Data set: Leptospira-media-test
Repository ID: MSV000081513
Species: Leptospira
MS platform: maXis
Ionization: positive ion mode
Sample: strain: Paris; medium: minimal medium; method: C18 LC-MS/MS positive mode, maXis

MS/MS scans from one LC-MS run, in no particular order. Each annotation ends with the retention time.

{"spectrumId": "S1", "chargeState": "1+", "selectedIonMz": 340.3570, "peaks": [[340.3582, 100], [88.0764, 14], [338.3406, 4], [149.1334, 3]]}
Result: Assigned ions: 149.1334 C11H17+, 88.0764 C4H10NO+. The ion is C22H46NO+. It comes off at 9.5 min.
Candidates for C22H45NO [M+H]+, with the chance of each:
Docosanamide, CCCCCCCCCCCCCCCCCCCCCC(N)=O 11%
4-octadecylmorpholine, CCCCCCCCCCCCCCCCCCN1CCOCC1 5%
something else 84%

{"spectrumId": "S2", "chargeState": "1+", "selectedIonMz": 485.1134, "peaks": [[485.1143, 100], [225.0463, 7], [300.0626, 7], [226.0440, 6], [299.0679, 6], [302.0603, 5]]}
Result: The ion is C23H21F3N2NaO3S+. This ion alone may not settle the call. It comes off at 7.8 min.

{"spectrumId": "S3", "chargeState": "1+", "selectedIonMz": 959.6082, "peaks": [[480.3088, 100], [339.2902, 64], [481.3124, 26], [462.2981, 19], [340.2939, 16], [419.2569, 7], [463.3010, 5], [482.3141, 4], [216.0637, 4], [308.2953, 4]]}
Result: The ion is C46H93N2O14P2+. Likely class: Glycerophospholipids. It comes off at 6.7 min.

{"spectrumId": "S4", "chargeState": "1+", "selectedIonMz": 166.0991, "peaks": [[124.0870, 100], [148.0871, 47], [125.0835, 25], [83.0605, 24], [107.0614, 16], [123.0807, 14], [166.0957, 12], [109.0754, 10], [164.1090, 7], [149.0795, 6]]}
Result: Fragments: 148.0871 C8H10N3+, 124.0870 C6H10N3+, 83.0605 C4H7N2+. Likely formula C8H11N3O ([M+H]+, ion C8H12N3O+). It comes off at 12.2 min.

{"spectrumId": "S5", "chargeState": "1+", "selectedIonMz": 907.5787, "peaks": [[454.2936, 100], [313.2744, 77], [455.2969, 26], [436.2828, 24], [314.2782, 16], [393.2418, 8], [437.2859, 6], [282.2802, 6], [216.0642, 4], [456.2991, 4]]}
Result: Fragment formulas: 313.2744 C19H37O3+, 282.2802 C18H36NO+. The ion is C42H89N2O14P2+. Likely class: Glycerophospholipids. It comes off at 6.5 min.

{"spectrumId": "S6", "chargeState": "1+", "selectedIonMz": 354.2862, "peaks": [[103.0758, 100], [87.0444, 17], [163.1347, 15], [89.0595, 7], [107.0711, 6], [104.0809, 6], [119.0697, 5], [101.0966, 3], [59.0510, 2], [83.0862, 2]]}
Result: Peaks explained: 103.0758 C5H11O2+, 87.0444 C4H7O2+. Likely formula C17H36O6 ([M+NH4]+, ion C17H40NO6+). Likely class: Organooxygen compounds. It comes off at 6.0 min.
Candidates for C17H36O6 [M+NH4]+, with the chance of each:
CCCCOCCOCCOCOCCOCCOCCCC 42%
something else 58%
